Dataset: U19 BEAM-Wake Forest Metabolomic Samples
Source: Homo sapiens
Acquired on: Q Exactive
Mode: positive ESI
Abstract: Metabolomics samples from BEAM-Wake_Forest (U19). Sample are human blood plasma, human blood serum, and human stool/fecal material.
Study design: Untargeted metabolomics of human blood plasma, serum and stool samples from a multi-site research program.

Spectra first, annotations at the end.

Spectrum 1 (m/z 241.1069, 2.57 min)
m/z 223.1332 (11),
m/z 223.0967 (10) <C12H15O4+ loss of H2O>,
m/z 222.1605 (9),
m/z 207.1384 (13),
m/z 207.1018 (9),
m/z 205.0863 (16) <C12H13O3+ loss of 2 H2O>,
m/z 195.1021 (36) <C11H15O3+ loss of CH2O2>,
m/z 189.0915 (8),
m/z 179.1069 (12) <C11H15O2+ loss of CH2O3>,
m/z 179.0704 (8) <C10H11O3+ loss of C2H6O2>,
m/z 177.0912 (33) <C11H13O2+ loss of CH2O2 + H2O>,
m/z 165.0912 (9) <C10H13O2+ loss of C2H4O3>,
m/z 163.1118 (9) <C11H15O+ loss of CH2O4>,
m/z 163.0753 (23) <C10H11O2+ loss of C2H6O3>,
m/z 161.0960 (16) <C11H13O+ loss of CH4O4>,
m/z 159.0804 (11) <C11H11O+ loss of CH6O4>,
m/z 149.0963 (23) <C10H13O+ loss of C2H4O4>,
m/z 135.0807 (19) <C9H11O+>,
m/z 135.0443 (12) <C8H7O2+>,
m/z 131.0858 (12) <C10H11+>,
m/z 125.0964 (12) <C8H13O+>,
m/z 123.0806 (14) <C8H11O+>,
m/z 121.1014 (9) <C9H13+>,
m/z 121.0650 (14) <C8H9O+>,
m/z 119.0858 (26) <C9H11+>,
m/z 118.0734 (11),
m/z 117.0701 (100) <C9H9+>,
m/z 111.0805 (9) <C7H11O+>,
m/z 107.0856 (16) <C8H11+>,
m/z 99.0441 (36) <C5H7O2+>,
m/z 95.0492 (11) <C6H7O+>,
m/z 93.0700 (10) <C7H9+>,
m/z 91.0543 (12) <C7H7+>,
m/z 83.0493 (9) <C5H7O+>,
m/z 81.0337 (19) <C5H5O+>,
m/z 71.0494 (10) <C4H7O+>
Spectrum 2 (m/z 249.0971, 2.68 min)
m/z 241.0384 (9),
m/z 223.0277 (22),
m/z 215.1274 (6),
m/z 213.1124 (7),
m/z 205.0174 (9),
m/z 191.1072 (5),
m/z 189.1277 (5),
m/z 188.0711 (11),
m/z 185.0449 (29) <C8H9O5+ loss of C2H8O2>,
m/z 173.0966 (6),
m/z 158.0531 (11),
m/z 157.0496 (100) <C7H9O4+ loss of C3H8O3>,
m/z 157.0132 (38),
m/z 149.0962 (10),
m/z 146.0603 (5),
m/z 145.1015 (6),
m/z 139.0029 (68),
m/z 133.0499 (17) <C5H9O4+>,
m/z 131.0858 (7),
m/z 129.0185 (15) <C5H5O4+>,
m/z 127.0757 (5) <C7H11O2+>,
m/z 123.0805 (7) <C8H11O+>,
m/z 121.1014 (6),
m/z 115.0393 (7) <C5H7O3+>,
m/z 111.0807 (5) <C7H11O+>,
m/z 111.0079 (8) <C5H3O3+>,
m/z 109.0649 (7) <C7H9O+>,
m/z 107.0857 (5) <C8H11+>,
m/z 105.0184 (8) <C3H5O4+>,
m/z 99.0442 (8) <C5H7O2+>,
m/z 97.0648 (7) <C6H9O+>,
m/z 95.0856 (14) <C7H11+>,
m/z 95.0491 (5) <C6H7O+>,
m/z 93.0700 (5) <C7H9+>,
m/z 81.0701 (7) <C6H9+>,
m/z 59.0496 (10) <C3H7O+>
Spectrum 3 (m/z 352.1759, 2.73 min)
m/z 352.1784 (7) <C18H26NO6+ (precursor)>,
m/z 306.1698 (14) <C17H24NO4+ loss of CH2O2>,
m/z 238.0712 (35) <C11H12NO5+>,
m/z 208.0976 (5) <C11H14NO3+>,
m/z 199.0844 (13) <C9H13NO4+•>,
m/z 193.0694 (13),
m/z 192.0659 (100) <C10H10NO3+>,
m/z 184.0607 (6) <C8H10NO4+>,
m/z 180.1024 (4) <C10H14NO2+>,
m/z 168.0479 (9),
m/z 166.0865 (6) <C9H12NO2+>,
m/z 165.0547 (16) <C9H9O3+>,
m/z 162.0915 (5) <C10H12NO+>,
m/z 150.0916 (5) <C9H12NO+>,
m/z 147.0638 (6),
m/z 147.0445 (4) <C9H7O2+>,
m/z 146.0603 (52) <C9H8NO+>,
m/z 139.1122 (7) <C9H15O+>,
m/z 138.0919 (11) <C8H12NO+>,
m/z 138.0555 (7) <C7H8NO2+>,
m/z 124.0759 (9) <C7H10NO+>,
m/z 123.0443 (9) <C7H7O2+>,
m/z 122.0965 (7) <C8H12N+>,
m/z 122.0603 (5) <C7H8NO+>,
m/z 120.0810 (6) <C8H10N+>,
m/z 119.0494 (5) <C8H7O+>,
m/z 116.0709 (5) <C5H10NO2+>,
m/z 107.0493 (34) <C7H7O+>,
m/z 99.0806 (6) <C6H11O+>,
m/z 99.0441 (6) <C5H7O2+>,
m/z 95.0855 (5) <C7H11+>,
m/z 95.0493 (6) <C6H7O+>,
m/z 86.0965 (7) <C5H12N+>,
m/z 84.0809 (8) <C5H10N+>,
m/z 72.0812 (4) <C4H10N+>,
m/z 70.0654 (9) <C4H8N+>
Spectrum 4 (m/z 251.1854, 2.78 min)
m/z 235.1326 (3),
m/z 234.1484 (4),
m/z 233.1540 (5),
m/z 233.1170 (3),
m/z 215.1430 (3),
m/z 191.1432 (3),
m/z 187.1487 (3),
m/z 175.1117 (5),
m/z 173.1327 (4),
m/z 166.1227 (3),
m/z 157.1011 (3),
m/z 151.1120 (4),
m/z 149.0961 (3),
m/z 137.0964 (3),
m/z 135.0809 (3),
m/z 133.1014 (5) <C10H13+>,
m/z 125.0600 (3),
m/z 123.0807 (6) <C8H11O+>,
m/z 121.0651 (4),
m/z 119.0857 (4),
m/z 117.0912 (11) <C6H13O2+>,
m/z 111.0805 (3),
m/z 109.1013 (4),
m/z 109.0650 (4),
m/z 107.0856 (4) <C8H11+>,
m/z 105.0700 (3),
m/z 99.0441 (3),
m/z 95.0855 (3),
m/z 95.0492 (4),
m/z 93.0699 (4) <C7H9+>,
m/z 85.0648 (4),
m/z 81.0700 (5) <C6H9+>,
m/z 71.0494 (3),
m/z 60.0529 (4),
m/z 59.0496 (100) <C3H7O+>,
m/z 57.0340 (7) <C3H5O+>
Spectrum 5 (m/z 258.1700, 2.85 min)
m/z 258.1699 (15) <C13H24NO4+ (precursor)>,
m/z 243.1231 (3),
m/z 241.1629 (4),
m/z 240.1594 (30) <C13H22NO3+ loss of H2O>,
m/z 212.2010 (2),
m/z 212.1649 (3) <C12H22NO2+ loss of CH2O2>,
m/z 212.1283 (3),
m/z 207.1019 (3),
m/z 194.1548 (2) <C12H20NO+ loss of CH2O2 + H2O>,
m/z 183.1019 (12),
m/z 165.0910 (4),
m/z 155.1067 (2),
m/z 146.1178 (6),
m/z 143.1069 (24),
m/z 137.0964 (2),
m/z 125.0963 (10) <C8H13O+>,
m/z 123.0806 (5),
m/z 119.0858 (3),
m/z 117.0741 (6),
m/z 116.0708 (100) <C5H10NO2+>,
m/z 107.0857 (5) <C8H11+>,
m/z 99.0441 (5),
m/z 97.1012 (9) <C7H13+>,
m/z 95.0855 (3) <C7H11+>,
m/z 86.0965 (19),
m/z 83.0857 (3) <C6H11+>,
m/z 81.0700 (3) <C6H9+>,
m/z 70.0654 (43) <C4H8N+>,
m/z 69.0702 (2) <C5H9+>,
m/z 55.0547 (4) <C4H7+>
Spectrum 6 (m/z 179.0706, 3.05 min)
m/z 179.0705 (15) <C10H11O3+ (precursor)>,
m/z 163.1328 (4),
m/z 161.0961 (2),
m/z 161.0597 (14) <C10H9O2+ loss of H2O>,
m/z 151.0756 (2),
m/z 147.0443 (24) <C9H7O2+ loss of CH4O>,
m/z 145.0499 (3),
m/z 139.9637 (3),
m/z 137.0965 (3),
m/z 134.0969 (3),
m/z 133.1015 (5),
m/z 133.0651 (7) <C9H9O+ loss of CH2O2>,
m/z 127.0392 (5) <C6H7O3+ loss of C4H4>,
m/z 123.0805 (5) <C8H11O+ loss of C2O2>,
m/z 123.0443 (100) <C7H7O2+ loss of C3H4O>,
m/z 121.1015 (7),
m/z 121.0650 (4),
m/z 119.0857 (7),
m/z 119.0494 (8) <C8H7O+ loss of C2H4O2>,
m/z 111.9685 (11),
m/z 109.0650 (3),
m/z 107.0857 (4) <C8H11+ loss of C2O3>,
m/z 107.0704 (5),
m/z 105.0700 (7) <C8H9+ loss of C2H2O3>,
m/z 101.0962 (2),
m/z 99.0442 (7) <C5H7O2+ loss of C5H4O>,
m/z 97.0285 (2),
m/z 95.0491 (12) <C6H7O+ loss of C4H4O2>,
m/z 93.0700 (3),
m/z 91.0542 (6) <C7H7+ loss of C3H4O3>,
m/z 89.0597 (8),
m/z 85.0285 (7) <C4H5O2+ loss of C6H6O>,
m/z 79.0544 (2),
m/z 73.0287 (6) <C3H5O2+>,
m/z 69.0338 (4),
m/z 55.0184 (6) <C3H3O+>
Spectrum 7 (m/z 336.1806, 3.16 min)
m/z 336.1801 (4) <C18H26NO5+ (precursor)>,
m/z 318.2063 (2),
m/z 291.1783 (2),
m/z 290.1750 (12) <C17H24NO3+ loss of CH2O2>,
m/z 223.0796 (4),
m/z 222.0761 (28) <C11H12NO4+>,
m/z 192.1028 (5) <C11H14NO2+>,
m/z 191.1068 (2),
m/z 182.0814 (4),
m/z 177.0742 (12),
m/z 176.0709 (100) <C10H10NO2+>,
m/z 167.0561 (3),
m/z 164.0707 (4),
m/z 146.0968 (4),
m/z 131.0688 (5),
m/z 130.0655 (44) <C9H8N+>,
m/z 124.0760 (3),
m/z 99.0804 (3),
m/z 95.0855 (2),
m/z 95.0492 (6) <C6H7O+>
Spectrum 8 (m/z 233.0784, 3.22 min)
m/z 233.0784 (100) <C11H14NaO4+ (precursor)>,
m/z 131.0494 (12) <C9H7O+>,
m/z 86.0600 (1)
Spectrum 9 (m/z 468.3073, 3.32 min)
m/z 468.3068 (56) <C24H42N3O6+ (precursor)>,
m/z 423.3056 (4),
m/z 422.3013 (12) <C23H40N3O4+ loss of CH2O2>,
m/z 277.2164 (3),
m/z 180.1022 (2),
m/z 157.0798 (3),
m/z 156.0768 (52) <C6H10N3O2+>,
m/z 155.1067 (2),
m/z 125.0964 (4) <C8H13O+>,
m/z 121.1013 (3),
m/z 119.0858 (2),
m/z 112.0870 (7) <C5H10N3+>,
m/z 111.0747 (5),
m/z 110.0714 (100) <C5H8N3+>,
m/z 109.1014 (9) <C8H13+>,
m/z 107.0856 (3),
m/z 97.1012 (4),
m/z 95.0855 (3),
m/z 95.0604 (11) <C5H7N2+>,
m/z 93.0699 (4),
m/z 93.0448 (2),
m/z 89.0597 (3),
m/z 83.0605 (4) <C4H7N2+>,
m/z 81.0700 (4) <C6H9+>,
m/z 79.0544 (2),
m/z 69.0702 (4),
m/z 67.0546 (7) <C5H7+>,
m/z 55.0547 (2),
m/z 52.0338 (2)
Spectrum 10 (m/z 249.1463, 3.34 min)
m/z 249.1462 (100) <C13H22NaO3+ (precursor)>,
m/z 233.1537 (7),
m/z 231.1379 (7),
m/z 189.1277 (6) <C13H17O+ loss of H5NaO2>,
m/z 189.0913 (5),
m/z 175.1118 (6) <C12H15O+ loss of CH7NaO2>,
m/z 173.0965 (4),
m/z 171.1168 (5) <C13H15+ loss of H7NaO3>,
m/z 167.1068 (5) <C10H15O2+ loss of C3H7NaO>,
m/z 163.1117 (4) <C11H15O+ loss of C2H7NaO2>,
m/z 161.0959 (5) <C11H13O+ loss of C2H9NaO2>,
m/z 157.1012 (4) <C12H13+ loss of CH9NaO3>,
m/z 149.0961 (6) <C10H13O+>,
m/z 147.1169 (5) <C11H15+>,
m/z 145.1013 (10) <C11H13+>,
m/z 143.0857 (3) <C11H11+>,
m/z 135.0807 (4) <C9H11O+>,
m/z 133.1014 (6) <C10H13+>,
m/z 131.0858 (5) <C10H11+>,
m/z 125.0962 (5) <C8H13O+>,
m/z 123.0806 (9) <C8H11O+>,
m/z 121.1013 (5) <C9H13+>,
m/z 121.0649 (6) <C8H9O+>,
m/z 119.0856 (7) <C9H11+>,
m/z 109.1012 (4) <C8H13+>,
m/z 109.0649 (7) <C7H9O+>,
m/z 107.0857 (8) <C8H11+>,
m/z 105.0700 (9) <C8H9+>,
m/z 99.0441 (11) <C5H7O2+>,
m/z 95.0856 (5) <C7H11+>,
m/z 95.0491 (4) <C6H7O+>,
m/z 93.0699 (9) <C7H9+>,
m/z 85.0648 (5) <C5H9O+>,
m/z 81.0700 (6) <C6H9+>,
m/z 79.0544 (4) <C6H7+>,
m/z 67.0546 (4) <C5H7+>
Spectrum 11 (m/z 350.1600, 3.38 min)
m/z 315.1799 (7),
m/z 183.1020 (7) <C10H15O3+>,
m/z 182.1179 (25) <C10H16NO2+>,
m/z 180.1022 (7) <C10H14NO2+>,
m/z 167.0702 (14) <C9H11O3+>,
m/z 166.0863 (9) <C9H12NO2+>,
m/z 166.0584 (8),
m/z 165.0549 (42) <C9H9O3+>,
m/z 163.1229 (8),
m/z 159.1166 (7) <C12H15+>,
m/z 153.0911 (7) <C9H13O2+>,
m/z 151.0756 (20) <C9H11O2+>,
m/z 149.0963 (11) <C10H13O+>,
m/z 135.0808 (8) <C9H11O+>,
m/z 134.0686 (11),
m/z 133.1015 (9) <C10H13+>,
m/z 133.0651 (100) <C9H9O+>,
m/z 127.0755 (7) <C7H11O2+>,
m/z 125.0964 (8) <C8H13O+>,
m/z 123.0806 (7) <C8H11O+>,
m/z 123.0443 (32) <C7H7O2+>,
m/z 122.0966 (7),
m/z 119.0858 (8) <C9H11+>,
m/z 111.0806 (7) <C7H11O+>,
m/z 109.1014 (8) <C8H13+>,
m/z 109.0650 (24) <C7H9O+>,
m/z 107.0856 (8) <C8H11+>,
m/z 105.0700 (12) <C8H9+>,
m/z 101.0599 (8) <C5H9O2+>,
m/z 99.0442 (18) <C5H7O2+>,
m/z 95.0856 (20) <C7H11+>,
m/z 95.0492 (10) <C6H7O+>,
m/z 93.0699 (10) <C7H9+>,
m/z 85.0649 (8) <C5H9O+>,
m/z 84.0809 (7),
m/z 81.0700 (13) <C6H9+>
Spectrum 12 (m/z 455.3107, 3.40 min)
m/z 455.3113 (19) <C24H43N2O6+ (precursor)>,
m/z 438.3045 (33),
m/z 437.3012 (100) <C24H41N2O5+ loss of H2O>,
m/z 420.2939 (7),
m/z 392.2804 (8) <C23H38NO4+ loss of CH5NO2>,
m/z 308.2221 (6) <C18H30NO3+>,
m/z 305.1502 (5),
m/z 290.2117 (11) <C18H28NO2+>,
m/z 183.1019 (7) <C10H15O3+>,
m/z 182.0815 (22) <C9H12NO3+>,
m/z 180.1020 (15) <C10H14NO2+>,
m/z 175.1120 (6) <C12H15O+>,
m/z 166.0865 (6) <C9H12NO2+>,
m/z 165.0737 (6),
m/z 164.0705 (17) <C9H10NO2+>,
m/z 150.0585 (16),
m/z 139.1122 (6) <C9H15O+>,
m/z 136.0762 (6) <C8H10NO+>,
m/z 133.1016 (10) <C10H13+>,
m/z 130.0864 (21) <C6H12NO2+>,
m/z 128.0707 (7) <C6H10NO2+>,
m/z 125.0963 (9) <C8H13O+>,
m/z 124.0762 (6) <C7H10NO+>,
m/z 119.0859 (6) <C9H11+>,
m/z 116.0708 (7) <C5H10NO2+>,
m/z 109.0650 (8) <C7H9O+>,
m/z 107.0855 (6) <C8H11+>,
m/z 97.1012 (9) <C7H13+>,
m/z 95.0854 (8) <C7H11+>,
m/z 93.0701 (6) <C7H9+>,
m/z 89.0598 (10),
m/z 86.0965 (13) <C5H12N+>,
m/z 84.0809 (39) <C5H10N+>,
m/z 81.0700 (9) <C6H9+>,
m/z 70.0654 (8) <C4H8N+>,
m/z 59.0496 (7) <C3H7O+>
Spectrum 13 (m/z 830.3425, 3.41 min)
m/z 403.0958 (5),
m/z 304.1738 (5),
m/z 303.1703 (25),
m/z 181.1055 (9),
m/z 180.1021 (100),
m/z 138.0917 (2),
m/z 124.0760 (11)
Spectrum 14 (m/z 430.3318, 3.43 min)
m/z 430.3316 (100) <C27H44NO3+ (precursor)>,
m/z 412.2164 (1),
m/z 377.2326 (1),
m/z 273.2210 (2) <C19H29O+>,
m/z 255.2104 (3) <C19H27+>,
m/z 209.1174 (1) <C12H17O3+>,
m/z 173.1328 (1),
m/z 165.0911 (1),
m/z 161.1327 (4) <C12H17+>,
m/z 159.1165 (1) <C12H15+>,
m/z 156.1018 (1) <C8H14NO2+>,
m/z 153.0909 (1) <C9H13O2+>,
m/z 147.1171 (2) <C11H15+>,
m/z 145.1014 (1) <C11H13+>,
m/z 140.1073 (2) <C8H14NO+>,
m/z 133.1014 (1) <C10H13+>,
m/z 133.0863 (2),
m/z 129.0742 (1),
m/z 128.0708 (27) <C6H10NO2+>,
m/z 127.0756 (1) <C7H11O2+>,
m/z 125.0964 (2) <C8H13O+>,
m/z 123.0806 (2) <C8H11O+>,
m/z 119.0859 (1) <C9H11+>,
m/z 109.1012 (1) <C8H13+>,
m/z 109.0649 (2) <C7H9O+>,
m/z 107.0856 (2) <C8H11+>,
m/z 100.0758 (4) <C5H10NO+>,
m/z 99.0441 (2) <C5H7O2+>,
m/z 95.0855 (2) <C7H11+>,
m/z 95.0492 (2) <C6H7O+>,
m/z 93.0698 (1) <C7H9+>,
m/z 89.0598 (3),
m/z 82.0653 (1) <C5H8N+>,
m/z 81.0700 (2) <C6H9+>,
m/z 81.0337 (3) <C5H5O+>,
m/z 55.0547 (1)
Spectrum 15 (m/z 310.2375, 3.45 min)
m/z 310.2375 (100) <C18H32NO3+ (precursor)>,
m/z 293.2303 (13),
m/z 293.2112 (3) <C18H29O3+ loss of NH3>,
m/z 292.2269 (63) <C18H30NO2+ loss of H2O>,
m/z 275.2005 (4) <C18H27O2+ loss of H2O + NH3>,
m/z 264.2321 (4) <C17H30NO+ loss of CH2O2>,
m/z 245.1032 (4),
m/z 218.0230 (3),
m/z 211.1695 (5) <C13H23O2+ loss of C5H9NO>,
m/z 193.1591 (6) <C13H21O+>,
m/z 192.1385 (5) <C12H18NO+>,
m/z 189.1277 (4),
m/z 175.1482 (5) <C13H19+>,
m/z 165.1274 (3) <C11H17O+>,
m/z 156.0767 (18),
m/z 156.0114 (15),
m/z 155.1067 (5) <C9H15O2+>,
m/z 147.1170 (3) <C11H15+>,
m/z 133.1014 (3) <C10H13+>,
m/z 127.1119 (7) <C8H15O+>,
m/z 127.0756 (3) <C7H11O2+>,
m/z 125.0963 (6) <C8H13O+>,
m/z 123.0806 (6) <C8H11O+>,
m/z 119.0857 (3) <C9H11+>,
m/z 109.1013 (4) <C8H13+>,
m/z 108.0444 (8) <C6H6NO+>,
m/z 107.0856 (9) <C8H11+>,
m/z 105.0700 (5) <C8H9+>,
m/z 99.0804 (4) <C6H11O+>,
m/z 95.0855 (4) <C7H11+>,
m/z 93.0699 (3) <C7H9+>,
m/z 92.0494 (4) <C6H6N+>,
m/z 85.0648 (3) <C5H9O+>,
m/z 81.0700 (4) <C6H9+>,
m/z 80.0496 (6) <C5H6N+>,
m/z 71.0494 (4) <C4H7O+>
Spectrum 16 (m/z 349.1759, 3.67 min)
m/z 318.1530 (8),
m/z 317.1496 (37) <C17H21N2O4+ loss of CH4O>,
m/z 293.1748 (2),
m/z 286.1268 (20),
m/z 285.1234 (100) <C16H17N2O3+ loss of C2H8O2>,
m/z 258.1317 (10),
m/z 257.1284 (63) <C15H17N2O2+ loss of C3H8O3>,
m/z 243.1126 (12) <C14H15N2O2+>,
m/z 229.1333 (5) <C14H17N2O+>,
m/z 229.0975 (2),
m/z 212.1072 (3),
m/z 143.1071 (3),
m/z 138.0916 (2),
m/z 125.0963 (9) <C8H13O+>,
m/z 107.0856 (4) <C8H11+>,
m/z 81.0701 (3)
Spectrum 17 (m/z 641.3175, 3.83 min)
m/z 399.2110 (4),
m/z 398.2077 (16) <C22H28N3O4+>,
m/z 393.1654 (6) <C19H25N2O7+>,
m/z 335.1964 (5) <C18H27N2O4+>,
m/z 319.1290 (4),
m/z 309.1162 (5),
m/z 308.1129 (39) <C15H18NO6+>,
m/z 304.1742 (7),
m/z 303.1703 (46) <C17H23N2O3+>,
m/z 301.1554 (2),
m/z 293.1496 (5) <C15H21N2O4+>,
m/z 291.1342 (3),
m/z 290.1021 (6) <C15H16NO5+>,
m/z 280.1180 (11) <C14H18NO5+>,
m/z 275.1387 (2),
m/z 274.1307 (3),
m/z 273.1231 (3),
m/z 262.1074 (8) <C14H16NO4+>,
m/z 244.0968 (4) <C14H14NO3+>,
m/z 216.1018 (3),
m/z 210.1126 (10) <C11H16NO3+>,
m/z 208.0972 (10) <C11H14NO3+>,
m/z 207.0851 (3),
m/z 206.0815 (49) <C11H12NO3+>,
m/z 181.1055 (12),
m/z 181.0499 (3),
m/z 180.1021 (100) <C10H14NO2+>,
m/z 166.0864 (4) <C9H12NO2+>,
m/z 163.0945 (2),
m/z 162.0913 (44) <C10H12NO+>,
m/z 148.0759 (4),
m/z 138.0921 (3),
m/z 133.0862 (4),
m/z 124.0760 (19) <C7H10NO+>,
m/z 89.0598 (5),
m/z 73.0287 (3)
Spectrum 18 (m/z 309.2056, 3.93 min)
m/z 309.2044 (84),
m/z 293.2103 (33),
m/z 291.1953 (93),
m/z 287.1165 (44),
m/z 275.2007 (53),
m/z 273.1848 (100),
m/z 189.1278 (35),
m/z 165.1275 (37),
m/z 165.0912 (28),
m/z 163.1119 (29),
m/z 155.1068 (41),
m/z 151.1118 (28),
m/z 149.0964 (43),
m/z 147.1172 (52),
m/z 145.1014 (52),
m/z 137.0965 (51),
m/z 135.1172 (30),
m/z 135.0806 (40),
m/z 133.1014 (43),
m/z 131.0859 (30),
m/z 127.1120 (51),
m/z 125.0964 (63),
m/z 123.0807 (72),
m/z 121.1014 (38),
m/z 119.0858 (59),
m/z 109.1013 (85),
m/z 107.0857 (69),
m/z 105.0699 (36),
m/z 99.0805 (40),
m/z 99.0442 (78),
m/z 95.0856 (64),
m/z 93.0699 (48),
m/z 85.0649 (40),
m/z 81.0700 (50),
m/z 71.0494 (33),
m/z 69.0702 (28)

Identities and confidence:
1 (241.1069): Ion C12H17O5+, likely [M+H]+ of C12H16O5; structure open. Estimated probability 0.90.
2 (249.0971): Ion C10H17O7+, likely [M+H]+ of C10H16O7; structure open. Estimated probability 0.95.
Structure candidates for C10H16O7 [M+H]+, most likely first: 0.07 CCOC(=O)CC(O)(CC(=O)OCC)C(=O)O | 0.07 5-ethoxy-3-ethoxycarbonyl-3-hydroxy-5-oxopentanoic acid, CCOC(=O)CC(O)(CC(=O)O)C(=O)OCC | 0.86 other
3 (352.1759): Ion C18H26NO6+, likely [M+H]+ of C18H25NO6; structure open. Class: Carboxylic acids and derivatives.
4 (251.1854): Ion C12H27O5+, likely [M+H]+ of C12H26O5; structure open. Estimated probability 0.95.
Structure candidates for C12H26O5 [M+H]+, most likely first: 0.48 Tetrapropylene glycol, CC(O)COC(C)COC(C)COC(C)CO | 0.05 CC(O)COCC(C)OC(C)COCC(C)O | 0.04 1-[2-[2-(2-hydroxypropoxy)propoxy]propoxy]propan-2-ol, CC(O)COCC(C)OCC(C)OCC(C)O | 0.04 CC(O)COC(C)COCC(C)OCC(C)O | 0.39 other
5 (258.1700): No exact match. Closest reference: 3-hydroxylauroyl proline, CCCCCCCCCC(O)CC(=O)N1CCCC1C(=O)O ([M+H]+ 314.2326), shifted by -56.0626 (-C4H8). Ion C13H24NO4+, neutral C13H23NO4. The formula is firmer than the structure.
6 (179.0706): Ion formula C10H11O3+; adduct and structure open.
7 (336.1806): Ion C18H26NO5+, likely [M+H]+ of C18H25NO5; structure open. Class: Carboxylic acids and derivatives.
Structure candidates for C18H25NO5 [M+H]+, most likely first: 0.17 CCCCCC(=O)CC(NC(Cc1ccccc1)C(=O)O)C(=O)O (in silico) | 0.83 other
8 (233.0784): Ion formula C11H14NaO4+; adduct and structure open. This ion alone may not settle the call. Estimated probability 0.91.
9 (468.3073): Ion C24H42N3O6+, likely [M+H]+ of C24H41N3O6; structure open. Estimated probability 0.95.
10 (249.1463): Ion C13H22NaO3+, likely [M+Na]+ of C13H22O3; structure open. This ion alone may not settle the call.
11 (350.1600): Ion formula C18H24NO6+; adduct and structure open.
12 (455.3107): Ion formula C24H43N2O6+; adduct and structure open. Estimated probability 0.99.
13 (830.3425): Unknown.
14 (430.3318): Ion formula C27H44NO3+; adduct and structure open. Estimated probability 1.00.
15 (310.2375): Ion formula C18H32NO3+; adduct and structure open. Estimated probability 0.97.
16 (349.1759): Ion C18H25N2O5+, likely [M+H]+ of C18H24N2O5; structure open. Estimated probability 0.92.
17 (641.3175): Ion formula C33H45N4O9+; adduct and structure open. This ion alone may not settle the call.
18 (309.2056): Not annotated.
